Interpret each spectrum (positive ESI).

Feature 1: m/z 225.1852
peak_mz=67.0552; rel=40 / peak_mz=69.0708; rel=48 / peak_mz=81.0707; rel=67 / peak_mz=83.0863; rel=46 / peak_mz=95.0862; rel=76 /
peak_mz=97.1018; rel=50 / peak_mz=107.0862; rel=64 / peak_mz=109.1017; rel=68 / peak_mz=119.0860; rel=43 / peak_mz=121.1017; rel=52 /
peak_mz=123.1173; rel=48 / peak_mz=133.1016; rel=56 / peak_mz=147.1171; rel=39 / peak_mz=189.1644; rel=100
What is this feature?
Composition C14H25O2+; not identified further. It comes off at 14.8 min.
Peaks: m/z 67.0552 C5H7+; m/z 69.0708 C5H9+; m/z 81.0707 C6H9+; m/z 83.0863 C6H11+; m/z 95.0862 C7H11+; m/z 97.1018 C7H13+; m/z 107.0862 C8H11+; m/z 109.1017 C8H13+; m/z 119.0860 C9H11+; m/z 121.1017 C9H13+; m/z 123.1173 C9H15+; m/z 147.1171 C11H15+ (loss of C3H10O2); m/z 189.1644 C14H21+ (loss of 2 H2O)

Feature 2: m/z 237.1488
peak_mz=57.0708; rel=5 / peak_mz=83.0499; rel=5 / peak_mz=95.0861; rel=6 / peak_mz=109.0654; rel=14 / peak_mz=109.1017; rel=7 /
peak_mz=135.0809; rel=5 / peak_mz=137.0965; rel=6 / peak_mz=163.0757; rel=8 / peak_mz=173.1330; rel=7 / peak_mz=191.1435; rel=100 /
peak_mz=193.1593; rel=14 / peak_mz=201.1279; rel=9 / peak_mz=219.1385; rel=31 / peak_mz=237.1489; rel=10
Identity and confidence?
Composition C14H21O3+; not identified further. It comes off at 14.8 min.
Peaks: m/z 57.0708 C4H9+; m/z 83.0499 C5H7O+; m/z 95.0861 C7H11+; m/z 109.0654 C7H9O+; m/z 109.1017 C8H13+; m/z 135.0809 C9H11O+; m/z 137.0965 C9H13O+; m/z 163.0757 C10H11O2+ (loss of C4H10O); m/z 173.1330 C13H17+ (loss of CH2O2 + H2O); m/z 191.1435 C13H19O+ (loss of CH2O2); m/z 193.1593 C13H21O+ (loss of CO2); m/z 201.1279 C14H17O+ (loss of 2 H2O); m/z 219.1385 C14H19O2+ (loss of H2O); m/z 237.1489 C14H21O3+ precursor

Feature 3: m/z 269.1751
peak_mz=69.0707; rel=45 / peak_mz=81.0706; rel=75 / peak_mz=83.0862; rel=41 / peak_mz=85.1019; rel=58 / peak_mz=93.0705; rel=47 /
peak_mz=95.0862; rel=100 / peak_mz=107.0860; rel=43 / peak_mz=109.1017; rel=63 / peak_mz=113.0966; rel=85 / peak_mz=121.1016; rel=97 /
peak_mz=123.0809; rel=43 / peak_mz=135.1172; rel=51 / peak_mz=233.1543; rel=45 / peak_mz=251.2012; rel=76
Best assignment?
Composition C15H25O4+; not identified further. It comes off at 14.8 min.
Peaks: m/z 69.0707 C5H9+; m/z 81.0706 C6H9+; m/z 83.0862 C6H11+; m/z 85.1019 C6H13+; m/z 93.0705 C7H9+; m/z 95.0862 C7H11+; m/z 107.0860 C8H11+; m/z 109.1017 C8H13+; m/z 113.0966 C7H13O+; m/z 121.1016 C9H13+; m/z 123.0809 C8H11O+; m/z 135.1172 C10H15+; m/z 233.1543 C15H21O2+ (loss of 2 H2O)

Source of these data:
Organism: Mus musculus
Instrument: Q-Exactive
Preparation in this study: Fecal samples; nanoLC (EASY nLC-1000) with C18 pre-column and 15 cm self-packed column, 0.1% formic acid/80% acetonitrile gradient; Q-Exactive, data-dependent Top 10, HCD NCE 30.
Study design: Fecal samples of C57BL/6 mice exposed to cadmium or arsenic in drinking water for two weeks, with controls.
This injection: medium: drinking water; method: nanoLC Q-Exactive positive DDA; strain: C57BL/6; material: feces; time: 2 weeks exposure
Data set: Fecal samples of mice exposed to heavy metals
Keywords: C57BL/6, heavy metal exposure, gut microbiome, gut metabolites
